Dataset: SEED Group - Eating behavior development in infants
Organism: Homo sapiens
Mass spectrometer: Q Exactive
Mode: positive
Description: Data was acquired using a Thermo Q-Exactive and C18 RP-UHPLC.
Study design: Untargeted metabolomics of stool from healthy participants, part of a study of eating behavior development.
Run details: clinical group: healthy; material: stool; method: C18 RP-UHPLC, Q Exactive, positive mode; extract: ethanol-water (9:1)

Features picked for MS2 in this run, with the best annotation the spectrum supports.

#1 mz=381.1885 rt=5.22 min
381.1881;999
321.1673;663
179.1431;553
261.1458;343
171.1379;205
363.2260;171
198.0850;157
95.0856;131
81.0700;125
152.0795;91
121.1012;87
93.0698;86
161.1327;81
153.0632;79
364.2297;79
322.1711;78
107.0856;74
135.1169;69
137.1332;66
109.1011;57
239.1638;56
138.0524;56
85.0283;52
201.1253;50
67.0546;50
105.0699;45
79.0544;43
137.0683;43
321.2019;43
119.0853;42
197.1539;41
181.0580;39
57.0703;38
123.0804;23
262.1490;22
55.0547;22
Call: Ion C18H30NaO7+, likely [M+Na]+ of C18H30O7; structure open.
Annotated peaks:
57.0703 = C4H9+
67.0546 = C5H7+
79.0544 = C6H7+
81.0700 = C6H9+
85.0283 = C4H5O2+
93.0698 = C7H9+
95.0856 = C7H11+
105.0699 = C8H9+
107.0856 = C8H11+
109.1011 = C8H13+
119.0853 = C9H11+
121.1012 = C9H13+
135.1169 = C10H15+
137.1332 = C10H17+
161.1327 = C12H17+
171.1379 = C10H19O2+
179.1431 = C12H19O+
197.1539 = C12H21O2+
201.1253 = C12H18NaO+
239.1638 = C14H23O3+
261.1458 = C14H22NaO3+
321.1673 = C16H26NaO5+ (C2H4O2 lost)
381.1881 = C18H30NaO7+ precursor

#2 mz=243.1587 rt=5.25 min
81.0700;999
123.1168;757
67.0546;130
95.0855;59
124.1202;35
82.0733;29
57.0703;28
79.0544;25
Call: Ion C13H23O4+, likely [M+H]+ of C13H22O4; structure open.
Annotated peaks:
67.0546 = C5H7+
81.0700 = C6H9+
95.0855 = C7H11+
123.1168 = C9H15+

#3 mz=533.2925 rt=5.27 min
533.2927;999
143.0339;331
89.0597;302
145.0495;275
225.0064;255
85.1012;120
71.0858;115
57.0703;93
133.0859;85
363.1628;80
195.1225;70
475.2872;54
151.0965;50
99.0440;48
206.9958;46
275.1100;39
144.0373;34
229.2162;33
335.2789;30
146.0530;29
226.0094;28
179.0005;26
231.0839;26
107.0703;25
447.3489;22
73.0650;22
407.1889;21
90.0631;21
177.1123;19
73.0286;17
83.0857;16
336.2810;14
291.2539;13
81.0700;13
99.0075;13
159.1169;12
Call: Ion C24H46NaO11+, likely [M+Na]+ of C24H46O11; structure open.
Annotated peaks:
57.0703 = C4H9+
71.0858 = C5H11+
73.0286 = C3H5O2+
73.0650 = C4H9O+
83.0857 = C6H11+
85.1012 = C6H13+
89.0597 = C4H9O2+
99.0440 = C5H7O2+
107.0703 = C4H11O3+
143.0339 = C6H7O4+
145.0495 = C6H9O4+
151.0965 = C6H15O4+
177.1123 = C8H17O4+
195.1225 = C8H19O5+
229.2162 = C14H29O2+
231.0839 = C8H16NaO6+
275.1100 = C10H20NaO7+
291.2539 = C16H35O4+
335.2789 = C18H39O5+
363.1628 = C14H28NaO9+
407.1889 = C16H32NaO10+
475.2872 = C22H44NaO9+ (C2H2O2 lost)
533.2927 = C24H46NaO11+ precursor
Ranked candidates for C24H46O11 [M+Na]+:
CCCCCCCC(=O)OCCOCCOCCOCCOCCOCCOCCOCC(=O)O (0.26)
CCCCC(CC)C(=O)OCCOCCOCCOCCOCCOCCOCCOCC(=O)O (0.14)
something else (0.60)

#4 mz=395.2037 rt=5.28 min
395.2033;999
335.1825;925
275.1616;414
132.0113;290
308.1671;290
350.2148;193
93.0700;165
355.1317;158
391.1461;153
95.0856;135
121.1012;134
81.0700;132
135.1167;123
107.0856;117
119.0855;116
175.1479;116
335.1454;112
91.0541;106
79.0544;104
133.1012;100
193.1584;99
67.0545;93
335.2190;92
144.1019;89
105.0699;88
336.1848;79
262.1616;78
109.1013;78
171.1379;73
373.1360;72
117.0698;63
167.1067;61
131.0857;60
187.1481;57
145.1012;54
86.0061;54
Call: Ion C19H32NaO7+, likely [M+Na]+ of C19H32O7; structure open.
Annotated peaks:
67.0545 = C5H7+
79.0544 = C6H7+
81.0700 = C6H9+
91.0541 = C7H7+
93.0700 = C7H9+
95.0856 = C7H11+
105.0699 = C8H9+
107.0856 = C8H11+
109.1013 = C8H13+
117.0698 = C9H9+
119.0855 = C9H11+
121.1012 = C9H13+
131.0857 = C10H11+
135.1167 = C10H15+
145.1012 = C11H13+
167.1067 = C10H15O2+
171.1379 = C10H19O2+
175.1479 = C13H19+
187.1481 = C14H19+
193.1584 = C13H21O+
275.1616 = C15H24NaO3+
335.1454 = C16H24NaO6+ (C3H8O lost)
335.1825 = C17H28NaO5+ (C2H4O2 lost)
395.2033 = C19H32NaO7+ precursor

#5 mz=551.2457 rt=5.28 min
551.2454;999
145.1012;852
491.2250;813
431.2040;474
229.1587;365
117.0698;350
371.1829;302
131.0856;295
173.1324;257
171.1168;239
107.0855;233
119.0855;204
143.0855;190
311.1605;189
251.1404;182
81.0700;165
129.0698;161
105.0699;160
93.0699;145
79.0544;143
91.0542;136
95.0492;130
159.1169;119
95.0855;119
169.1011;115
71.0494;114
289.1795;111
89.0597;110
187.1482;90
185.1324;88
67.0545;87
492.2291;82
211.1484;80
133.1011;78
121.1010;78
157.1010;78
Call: Ion C26H40NaO11+, likely [M+Na]+ of C26H40O11; structure open.
Annotated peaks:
67.0545 = C5H7+
71.0494 = C4H7O+
79.0544 = C6H7+
81.0700 = C6H9+
89.0597 = C4H9O2+
91.0542 = C7H7+
93.0699 = C7H9+
95.0492 = C6H7O+
95.0855 = C7H11+
105.0699 = C8H9+
107.0855 = C8H11+
117.0698 = C9H9+
119.0855 = C9H11+
121.1010 = C9H13+
129.0698 = C10H9+
131.0856 = C10H11+
143.0855 = C11H11+
145.1012 = C11H13+
157.1010 = C12H13+
159.1169 = C12H15+
169.1011 = C13H13+
171.1168 = C13H15+
173.1324 = C13H17+
185.1324 = C14H17+
187.1482 = C14H19+
211.1484 = C16H19+
229.1587 = C16H21O+
251.1404 = C16H20NaO+
289.1795 = C18H25O3+
311.1605 = C18H24NaO3+
371.1829 = C20H28NaO5+
431.2040 = C22H32NaO7+
491.2250 = C24H36NaO9+ (C2H4O2 lost)
551.2454 = C26H40NaO11+ precursor

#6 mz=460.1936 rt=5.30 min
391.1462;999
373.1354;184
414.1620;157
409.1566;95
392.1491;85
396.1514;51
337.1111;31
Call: Not annotated.

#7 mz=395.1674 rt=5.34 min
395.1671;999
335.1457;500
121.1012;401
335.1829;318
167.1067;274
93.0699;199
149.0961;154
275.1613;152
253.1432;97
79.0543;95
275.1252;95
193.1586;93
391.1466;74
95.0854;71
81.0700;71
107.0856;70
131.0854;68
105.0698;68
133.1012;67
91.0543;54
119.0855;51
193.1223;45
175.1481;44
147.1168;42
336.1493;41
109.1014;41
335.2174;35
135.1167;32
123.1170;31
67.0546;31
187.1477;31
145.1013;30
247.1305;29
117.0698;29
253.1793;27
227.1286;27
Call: Ion C18H28NaO8+, likely [M+Na]+ of C18H28O8; structure open.
Annotated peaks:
67.0546 = C5H7+
79.0543 = C6H7+
81.0700 = C6H9+
91.0543 = C7H7+
93.0699 = C7H9+
95.0854 = C7H11+
105.0698 = C8H9+
107.0856 = C8H11+
109.1014 = C8H13+
117.0698 = C9H9+
119.0855 = C9H11+
121.1012 = C9H13+
123.1170 = C9H15+
131.0854 = C10H11+
135.1167 = C10H15+
145.1013 = C11H13+
147.1168 = C11H15+
149.0961 = C10H13O+
167.1067 = C10H15O2+
175.1481 = C13H19+
187.1477 = C14H19+
193.1223 = C12H17O2+
193.1586 = C13H21O+
227.1286 = C12H19O4+
247.1305 = C13H20NaO3+
253.1432 = C14H21O4+
253.1793 = C15H25O3+
275.1252 = C14H20NaO4+
275.1613 = C15H24NaO3+
335.1457 = C16H24NaO6+ (C2H4O2 lost)
395.1671 = C18H28NaO8+ precursor

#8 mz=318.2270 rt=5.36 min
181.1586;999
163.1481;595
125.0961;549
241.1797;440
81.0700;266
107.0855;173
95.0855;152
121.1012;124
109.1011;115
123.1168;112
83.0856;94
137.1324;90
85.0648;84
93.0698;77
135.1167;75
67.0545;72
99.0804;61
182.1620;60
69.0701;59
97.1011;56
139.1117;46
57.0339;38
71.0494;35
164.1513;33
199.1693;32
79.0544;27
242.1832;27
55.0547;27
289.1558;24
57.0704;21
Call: Ion C16H32NO5+, likely [M+NH4]+ of C16H28O5; structure open.
Annotated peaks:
67.0545 = C5H7+
69.0701 = C5H9+
81.0700 = C6H9+
83.0856 = C6H11+
85.0648 = C5H9O+
93.0698 = C7H9+
95.0855 = C7H11+
97.1011 = C7H13+
99.0804 = C6H11O+
107.0855 = C8H11+
109.1011 = C8H13+
121.1012 = C9H13+
123.1168 = C9H15+
125.0961 = C8H13O+
135.1167 = C10H15+
137.1324 = C10H17+
139.1117 = C9H15O+
163.1481 = C12H19+
181.1586 = C12H21O+
241.1797 = C14H25O3+ (C2H7NO2 lost)
